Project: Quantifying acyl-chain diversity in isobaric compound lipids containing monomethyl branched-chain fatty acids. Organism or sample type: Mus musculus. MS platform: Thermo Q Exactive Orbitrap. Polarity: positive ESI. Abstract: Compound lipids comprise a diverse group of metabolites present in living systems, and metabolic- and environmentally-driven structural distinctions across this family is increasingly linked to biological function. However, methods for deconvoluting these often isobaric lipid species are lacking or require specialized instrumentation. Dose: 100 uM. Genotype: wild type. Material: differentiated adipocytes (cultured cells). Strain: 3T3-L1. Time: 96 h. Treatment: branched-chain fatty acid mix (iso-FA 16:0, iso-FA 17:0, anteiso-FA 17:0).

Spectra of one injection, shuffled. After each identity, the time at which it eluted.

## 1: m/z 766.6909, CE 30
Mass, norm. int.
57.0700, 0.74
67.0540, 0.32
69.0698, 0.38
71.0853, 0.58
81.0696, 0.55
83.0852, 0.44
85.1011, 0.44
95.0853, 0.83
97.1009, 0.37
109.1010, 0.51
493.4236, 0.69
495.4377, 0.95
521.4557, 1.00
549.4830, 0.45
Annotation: [M+NH4]+ of TG 44:1, C47H88O6 (rule-based lipid annotation). Only the total of carbons and double bonds is known. Elutes at 24.1 min.
Annotated peaks: 521.4557: C33H61O4+; 493.4236: C31H57O4+; 109.1010: C8H13+; 97.1009: C7H13+; 95.0853: C7H11+; 85.1011: C6H13+; 83.0852: C6H11+; 81.0696: C6H9+; 71.0853: C5H11+; 69.0698: C5H9+; 67.0540: C5H7+; 57.0700: C4H9+

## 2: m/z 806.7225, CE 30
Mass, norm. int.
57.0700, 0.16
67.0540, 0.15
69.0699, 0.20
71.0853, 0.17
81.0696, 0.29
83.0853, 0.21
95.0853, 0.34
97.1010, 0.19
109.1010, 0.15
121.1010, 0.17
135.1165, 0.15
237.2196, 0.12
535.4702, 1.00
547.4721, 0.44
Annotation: Level 3: TG 47:2 | C50H92O6 | [M+NH4]+. Elutes at 24.4 min.
Annotated peaks: 547.4721: C35H63O4+; 535.4702: C34H63O4+; 135.1165: C10H15+; 121.1010: C9H13+; 109.1010: C8H13+; 97.1010: C7H13+; 95.0853: C7H11+; 83.0853: C6H11+; 81.0696: C6H9+; 71.0853: C5H11+; 69.0699: C5H9+; 67.0540: C5H7+; 57.0700: C4H9+

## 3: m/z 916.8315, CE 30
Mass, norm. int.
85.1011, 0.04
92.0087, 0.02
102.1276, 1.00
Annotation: Ion formula C58H110NO6+; adduct and structure open. (p = 0.91). Elutes at 24.4 min.

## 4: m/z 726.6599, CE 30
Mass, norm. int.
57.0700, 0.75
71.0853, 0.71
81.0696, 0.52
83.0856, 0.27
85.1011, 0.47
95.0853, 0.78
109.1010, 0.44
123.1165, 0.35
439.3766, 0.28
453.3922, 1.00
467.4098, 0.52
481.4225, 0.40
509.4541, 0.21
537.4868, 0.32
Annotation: Lipid: TG 41:0 (C44H84O6, [M+NH4]+). Only the total of carbons and double bonds is known. Elutes at 23.8 min.
Annotated peaks: 537.4868: C34H65O4+ loss of C10H23NO2; 509.4541: C32H61O4+; 467.4098: C29H55O4+; 453.3922: C28H53O4+; 439.3766: C27H51O4+; 123.1165: C9H15+; 109.1010: C8H13+; 95.0853: C7H11+; 85.1011: C6H13+; 83.0856: C6H11+; 81.0696: C6H9+; 71.0853: C5H11+; 57.0700: C4H9+

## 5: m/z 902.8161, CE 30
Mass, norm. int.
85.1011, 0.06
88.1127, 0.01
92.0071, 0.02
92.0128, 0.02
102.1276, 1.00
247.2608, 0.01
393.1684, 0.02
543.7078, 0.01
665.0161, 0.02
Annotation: Ion formula C57H108NO6+; adduct and structure open. (p = 0.98). Elutes at 24.0 min.
Annotated peaks: 85.1011: C6H13+

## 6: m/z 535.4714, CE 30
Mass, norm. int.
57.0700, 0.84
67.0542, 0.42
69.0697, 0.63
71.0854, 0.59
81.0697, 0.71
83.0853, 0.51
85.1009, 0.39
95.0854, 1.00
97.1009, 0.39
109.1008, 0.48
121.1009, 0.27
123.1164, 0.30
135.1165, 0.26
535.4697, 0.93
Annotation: Ion formula C34H63O4+; adduct and structure open. Likely class: Glycerolipids. (p = 1.00). Elutes at 24.5 min.
Annotated peaks: 535.4697: C34H63O4+ (precursor); 135.1165: C10H15+; 123.1164: C9H15+; 121.1009: C9H13+; 109.1008: C8H13+; 97.1009: C7H13+; 95.0854: C7H11+; 85.1009: C6H13+; 83.0853: C6H11+; 81.0697: C6H9+; 71.0854: C5H11+; 69.0697: C5H9+; 67.0542: C5H7+; 57.0700: C4H9+

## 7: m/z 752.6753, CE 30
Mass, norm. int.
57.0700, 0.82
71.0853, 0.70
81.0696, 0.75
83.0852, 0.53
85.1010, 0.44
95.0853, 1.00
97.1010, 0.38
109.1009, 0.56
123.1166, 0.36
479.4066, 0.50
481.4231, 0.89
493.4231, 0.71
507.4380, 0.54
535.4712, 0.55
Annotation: triacylglycerol; TG 43:1; C46H86O6; [M+NH4]+. Only the total of carbons and double bonds is known. Elutes at 23.8 min.
Annotated peaks: 535.4712: C34H63O4+; 507.4380: C32H59O4+; 493.4231: C31H57O4+; 481.4231: C30H57O4+; 123.1166: C9H15+; 109.1009: C8H13+; 97.1010: C7H13+; 95.0853: C7H11+; 85.1010: C6H13+; 83.0852: C6H11+; 81.0696: C6H9+; 71.0853: C5H11+; 57.0700: C4H9+

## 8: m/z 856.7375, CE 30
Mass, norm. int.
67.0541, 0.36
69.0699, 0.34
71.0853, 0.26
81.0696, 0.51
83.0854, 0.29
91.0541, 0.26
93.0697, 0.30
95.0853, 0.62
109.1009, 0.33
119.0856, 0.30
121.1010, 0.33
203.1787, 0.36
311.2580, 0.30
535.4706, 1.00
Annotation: Best ion formula, uncertain: C54H98NO6+. Elutes at 24.3 min.
Annotated peaks: 535.4706: C34H63O4+; 311.2580: C19H35O3+; 203.1787: C15H23+; 121.1010: C9H13+; 119.0856: C9H11+; 109.1009: C8H13+; 95.0853: C7H11+; 93.0697: C7H9+; 91.0541: C7H7+; 83.0854: C6H11+; 81.0696: C6H9+; 71.0853: C5H11+; 69.0699: C5H9+; 67.0541: C5H7+

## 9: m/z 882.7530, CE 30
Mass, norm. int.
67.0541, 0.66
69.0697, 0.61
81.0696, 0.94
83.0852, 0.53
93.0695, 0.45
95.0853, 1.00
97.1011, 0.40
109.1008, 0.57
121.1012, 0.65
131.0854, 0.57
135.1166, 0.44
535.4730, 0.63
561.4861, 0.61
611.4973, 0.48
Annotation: Ion formula C56H100NO6+; adduct and structure open. Likely class: Glycerolipids. (p = 1.00). Elutes at 24.3 min.
Annotated peaks: 561.4861: C36H65O4+; 535.4730: C37H61NO+•; 135.1166: C10H15+; 131.0854: C10H11+; 121.1012: C9H13+; 109.1008: C8H13+; 97.1011: C7H13+; 95.0853: C7H11+; 93.0695: C7H9+; 83.0852: C6H11+; 81.0696: C6H9+; 69.0697: C5H9+; 67.0541: C5H7+

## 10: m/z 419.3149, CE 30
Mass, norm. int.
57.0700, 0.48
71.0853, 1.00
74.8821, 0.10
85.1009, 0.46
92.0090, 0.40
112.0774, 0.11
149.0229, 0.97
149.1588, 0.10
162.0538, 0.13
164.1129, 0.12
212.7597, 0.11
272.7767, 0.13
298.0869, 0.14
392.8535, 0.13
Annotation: Ion formula C26H43O4+; adduct and structure open. This ion alone may not settle the call. (p = 0.90). Elutes at 23.5 min.
Annotated peaks: 149.0229: C8H5O3+; 85.1009: C6H13+; 71.0853: C5H11+; 57.0700: C4H9+

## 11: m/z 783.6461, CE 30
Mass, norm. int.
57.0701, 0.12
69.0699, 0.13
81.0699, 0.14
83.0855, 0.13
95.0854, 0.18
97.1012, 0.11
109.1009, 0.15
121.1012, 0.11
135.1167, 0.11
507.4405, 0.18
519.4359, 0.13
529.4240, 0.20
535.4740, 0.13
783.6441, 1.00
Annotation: Ion C48H88NaO6+, likely [M+Na]+ of C48H88O6; structure open. Likely class: Glycerolipids. (p = 0.97). Elutes at 23.8 min.
Annotated peaks: 783.6441: C48H88NaO6+ (precursor); 529.4240: C34H57O4+; 519.4359: C31H60NaO4+; 507.4405: C32H59O4+; 135.1167: C10H15+; 121.1012: C9H13+; 109.1009: C8H13+; 97.1012: C7H13+; 95.0854: C7H11+; 83.0855: C6H11+; 81.0699: C6H9+; 69.0699: C5H9+; 57.0701: C4H9+

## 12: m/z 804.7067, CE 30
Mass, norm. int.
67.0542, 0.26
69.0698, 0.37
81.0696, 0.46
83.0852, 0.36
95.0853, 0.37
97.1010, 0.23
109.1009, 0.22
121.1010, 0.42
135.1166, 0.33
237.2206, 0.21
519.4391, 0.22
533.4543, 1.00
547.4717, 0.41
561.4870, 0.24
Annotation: [M+NH4]+ of TG 47:3, C50H90O6 (rule-based lipid annotation). Only the total of carbons and double bonds is known. Elutes at 23.8 min.
Annotated peaks: 561.4870: C36H65O4+; 547.4717: C35H63O4+; 533.4543: C34H61O4+; 519.4391: C33H59O4+; 237.2206: C16H29O+; 135.1166: C10H15+; 121.1010: C9H13+; 109.1009: C8H13+; 97.1010: C7H13+; 95.0853: C7H11+; 83.0852: C6H11+; 81.0696: C6H9+; 69.0698: C5H9+; 67.0542: C5H7+

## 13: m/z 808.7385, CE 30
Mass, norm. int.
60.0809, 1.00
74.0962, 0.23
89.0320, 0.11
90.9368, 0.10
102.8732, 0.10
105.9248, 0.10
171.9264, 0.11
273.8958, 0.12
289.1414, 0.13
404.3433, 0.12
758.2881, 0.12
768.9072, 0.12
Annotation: Ion formula C50H98NO6+; adduct and structure open. (p = 0.92). Elutes at 24.0 min.
Annotated peaks: 404.3433: C30H44+•; 74.0962: C4H12N+; 60.0809: C3H10N+

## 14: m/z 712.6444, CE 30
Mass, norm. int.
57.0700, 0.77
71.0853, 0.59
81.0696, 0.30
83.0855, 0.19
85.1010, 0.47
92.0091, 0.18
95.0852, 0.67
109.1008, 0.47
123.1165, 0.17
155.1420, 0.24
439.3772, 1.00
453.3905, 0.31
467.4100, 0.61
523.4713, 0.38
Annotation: triacylglycerol; TG 40:0; C43H82O6; [M+NH4]+. Elutes at 23.6 min.
Annotated peaks: 523.4713: C33H63O4+ loss of C10H23NO2; 439.3772: C27H51O4+; 155.1420: C10H19O+; 123.1165: C9H15+; 109.1008: C8H13+; 95.0852: C7H11+; 85.1010: C6H13+; 83.0855: C6H11+; 81.0696: C6H9+; 71.0853: C5H11+; 57.0700: C4H9+

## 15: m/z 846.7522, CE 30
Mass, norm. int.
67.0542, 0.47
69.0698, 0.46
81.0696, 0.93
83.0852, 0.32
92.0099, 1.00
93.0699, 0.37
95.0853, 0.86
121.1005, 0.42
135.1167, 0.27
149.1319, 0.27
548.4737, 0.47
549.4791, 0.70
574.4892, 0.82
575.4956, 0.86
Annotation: Best ion formula, uncertain: C53H100NO6+. Elutes at 24.1 min.
Annotated peaks: 149.1319: C11H17+; 135.1167: C10H15+; 121.1005: C9H13+; 95.0853: C7H11+; 93.0699: C7H9+; 83.0852: C6H11+; 81.0696: C6H9+; 69.0698: C5H9+; 67.0542: C5H7+

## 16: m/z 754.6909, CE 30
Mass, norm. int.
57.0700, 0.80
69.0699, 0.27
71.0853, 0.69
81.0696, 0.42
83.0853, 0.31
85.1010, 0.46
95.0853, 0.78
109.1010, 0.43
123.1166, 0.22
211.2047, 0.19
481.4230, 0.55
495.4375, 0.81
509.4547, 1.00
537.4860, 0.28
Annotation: [M+NH4]+ of TG 43:0, C46H88O6 (rule-based lipid annotation). Sum composition; the individual chains are not resolved. Elutes at 24.5 min.
Annotated peaks: 537.4860: C34H65O4+; 509.4547: C32H61O4+; 481.4230: C30H57O4+; 211.2047: C14H27O+; 123.1166: C9H15+; 109.1010: C8H13+; 95.0853: C7H11+; 85.1010: C6H13+; 83.0853: C6H11+; 81.0696: C6H9+; 71.0853: C5H11+; 69.0699: C5H9+; 57.0700: C4H9+

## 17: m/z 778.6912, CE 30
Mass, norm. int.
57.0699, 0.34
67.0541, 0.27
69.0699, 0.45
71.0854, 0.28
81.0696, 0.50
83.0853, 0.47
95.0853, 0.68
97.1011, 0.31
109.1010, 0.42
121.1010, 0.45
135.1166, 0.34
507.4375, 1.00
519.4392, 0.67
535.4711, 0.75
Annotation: [M+NH4]+ of TG 45:2, C48H88O6 (rule-based lipid annotation). Only the total of carbons and double bonds is known. Elutes at 23.8 min.
Annotated peaks: 535.4711: C34H63O4+; 519.4392: C33H59O4+; 135.1166: C10H15+; 121.1010: C9H13+; 109.1010: C8H13+; 97.1011: C7H13+; 95.0853: C7H11+; 83.0853: C6H11+; 81.0696: C6H9+; 71.0854: C5H11+; 69.0699: C5H9+; 67.0541: C5H7+; 57.0699: C4H9+

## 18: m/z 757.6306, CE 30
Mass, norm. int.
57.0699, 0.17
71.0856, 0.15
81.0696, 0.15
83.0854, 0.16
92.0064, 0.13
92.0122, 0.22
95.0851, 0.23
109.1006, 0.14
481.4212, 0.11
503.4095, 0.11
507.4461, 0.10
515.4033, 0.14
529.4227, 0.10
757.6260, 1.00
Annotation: Best ion formula, uncertain: C46H86NaO6+. Elutes at 23.8 min.
Annotated peaks: 757.6260: C46H86NaO6+ (precursor); 529.4227: C32H58NaO4+; 503.4095: C32H55O4+; 481.4212: C28H58NaO4+; 109.1006: C8H13+; 95.0851: C7H11+; 83.0854: C6H11+; 81.0696: C6H9+; 71.0856: C5H11+; 57.0699: C4H9+

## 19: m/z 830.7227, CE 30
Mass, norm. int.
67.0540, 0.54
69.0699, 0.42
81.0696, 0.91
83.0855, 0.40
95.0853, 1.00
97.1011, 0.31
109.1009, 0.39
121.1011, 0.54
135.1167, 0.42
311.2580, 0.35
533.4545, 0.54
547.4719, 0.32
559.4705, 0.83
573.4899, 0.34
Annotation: [M+NH4]+ of TG 49:4, C52H92O6 (rule-based lipid annotation). Elutes at 23.9 min.
Annotated peaks: 559.4705: C36H63O4+; 547.4719: C35H63O4+; 533.4545: C34H61O4+; 311.2580: C19H35O3+; 135.1167: C10H15+; 121.1011: C9H13+; 109.1009: C8H13+; 97.1011: C7H13+; 95.0853: C7H11+; 83.0855: C6H11+; 81.0696: C6H9+; 69.0699: C5H9+; 67.0540: C5H7+

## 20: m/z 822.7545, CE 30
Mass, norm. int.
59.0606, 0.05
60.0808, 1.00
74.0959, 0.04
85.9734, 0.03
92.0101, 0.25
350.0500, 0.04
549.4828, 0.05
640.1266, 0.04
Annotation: Ion formula C51H100NO6+; adduct and structure open. (p = 0.98). Elutes at 24.4 min.

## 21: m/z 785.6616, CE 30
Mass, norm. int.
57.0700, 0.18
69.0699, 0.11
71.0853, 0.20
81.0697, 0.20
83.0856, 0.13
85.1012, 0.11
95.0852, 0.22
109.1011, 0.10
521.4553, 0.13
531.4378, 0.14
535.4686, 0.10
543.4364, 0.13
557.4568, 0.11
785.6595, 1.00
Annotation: Ion C48H90NaO6+, likely [M+Na]+ of C48H90O6; structure open. Likely class: Glycerolipids. (p = 0.98). Elutes at 24.5 min.
Annotated peaks: 785.6595: C48H90NaO6+ (precursor); 543.4364: C33H60NaO4+; 535.4686: C32H64NaO4+; 531.4378: C32H60NaO4+; 521.4553: C33H61O4+; 109.1011: C8H13+; 95.0852: C7H11+; 85.1012: C6H13+; 83.0856: C6H11+; 81.0697: C6H9+; 71.0853: C5H11+; 69.0699: C5H9+; 57.0700: C4H9+

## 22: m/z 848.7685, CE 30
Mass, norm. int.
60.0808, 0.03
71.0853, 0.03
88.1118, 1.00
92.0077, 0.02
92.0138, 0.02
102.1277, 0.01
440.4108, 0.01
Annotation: Ion formula C53H102NO6+; adduct and structure open. Likely class: Glycerolipids. (p = 0.95). Elutes at 23.8 min.

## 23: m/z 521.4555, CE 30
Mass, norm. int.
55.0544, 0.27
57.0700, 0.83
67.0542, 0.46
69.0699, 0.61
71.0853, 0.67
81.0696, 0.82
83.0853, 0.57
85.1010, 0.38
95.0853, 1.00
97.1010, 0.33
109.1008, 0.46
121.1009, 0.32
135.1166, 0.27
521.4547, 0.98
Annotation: Ion formula C33H61O4+; adduct and structure open. Likely class: Glycerolipids. (p = 0.99). Elutes at 24.1 min.
Annotated peaks: 521.4547: C33H61O4+ (precursor); 135.1166: C10H15+; 121.1009: C9H13+; 109.1008: C8H13+; 97.1010: C7H13+; 95.0853: C7H11+; 85.1010: C6H13+; 83.0853: C6H11+; 81.0696: C6H9+; 71.0853: C5H11+; 69.0699: C5H9+; 67.0542: C5H7+; 57.0700: C4H9+; 55.0544: C4H7+

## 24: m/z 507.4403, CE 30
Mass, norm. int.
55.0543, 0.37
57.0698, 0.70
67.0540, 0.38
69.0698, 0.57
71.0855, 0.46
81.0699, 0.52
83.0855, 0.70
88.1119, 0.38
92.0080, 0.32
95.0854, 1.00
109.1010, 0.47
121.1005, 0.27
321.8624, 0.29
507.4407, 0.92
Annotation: Ion formula C32H59O4+; adduct and structure open. Possibly formed in the source. (p = 0.95). Elutes at 23.8 min.
Annotated peaks: 507.4407: C32H59O4+ (precursor); 121.1005: C9H13+; 109.1010: C8H13+; 95.0854: C7H11+; 83.0855: C6H11+; 81.0699: C6H9+; 71.0855: C5H11+; 69.0698: C5H9+; 67.0540: C5H7+; 57.0698: C4H9+; 55.0543: C4H7+

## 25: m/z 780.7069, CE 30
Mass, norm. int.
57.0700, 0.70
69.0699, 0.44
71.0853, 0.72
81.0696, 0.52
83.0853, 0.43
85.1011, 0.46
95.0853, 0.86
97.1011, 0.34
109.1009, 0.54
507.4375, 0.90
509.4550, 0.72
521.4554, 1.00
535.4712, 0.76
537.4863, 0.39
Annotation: [M+NH4]+ of TG 45:1, C48H90O6 (rule-based lipid annotation). Elutes at 24.5 min.
Annotated peaks: 537.4863: C34H65O4+; 535.4712: C34H63O4+; 521.4554: C33H61O4+; 509.4550: C32H61O4+; 109.1009: C8H13+; 97.1011: C7H13+; 95.0853: C7H11+; 85.1011: C6H13+; 83.0853: C6H11+; 81.0696: C6H9+; 71.0853: C5H11+; 69.0699: C5H9+; 57.0700: C4H9+

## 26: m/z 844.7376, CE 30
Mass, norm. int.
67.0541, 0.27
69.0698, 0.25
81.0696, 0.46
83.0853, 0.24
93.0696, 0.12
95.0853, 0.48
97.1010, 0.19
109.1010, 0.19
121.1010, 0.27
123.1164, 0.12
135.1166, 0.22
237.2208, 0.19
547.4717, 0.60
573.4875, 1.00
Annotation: Level 3: TG 50:4 | C53H94O6 | [M+NH4]+. Sum composition; the individual chains are not resolved. Elutes at 24.2 min.
Annotated peaks: 573.4875: C37H65O4+; 547.4717: C35H63O4+; 237.2208: C16H29O+; 135.1166: C10H15+; 123.1164: C9H15+; 121.1010: C9H13+; 109.1010: C8H13+; 97.1010: C7H13+; 95.0853: C7H11+; 93.0696: C7H9+; 83.0853: C6H11+; 81.0696: C6H9+; 69.0698: C5H9+; 67.0541: C5H7+

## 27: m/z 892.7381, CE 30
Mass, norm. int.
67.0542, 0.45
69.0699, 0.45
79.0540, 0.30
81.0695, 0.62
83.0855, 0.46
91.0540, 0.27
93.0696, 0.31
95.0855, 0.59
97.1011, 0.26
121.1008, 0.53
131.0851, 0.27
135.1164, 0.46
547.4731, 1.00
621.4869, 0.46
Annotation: Ion formula C57H98NO6+; adduct and structure open. Likely class: Glycerolipids. (p = 1.00). Elutes at 23.8 min.
Annotated peaks: 621.4869: C41H65O4+; 547.4731: C38H61NO+•; 135.1164: C10H15+; 131.0851: C10H11+; 121.1008: C9H13+; 97.1011: C7H13+; 95.0855: C7H11+; 93.0696: C7H9+; 91.0540: C7H7+; 83.0855: C6H11+; 81.0695: C6H9+; 79.0540: C6H7+; 69.0699: C5H9+; 67.0542: C5H7+
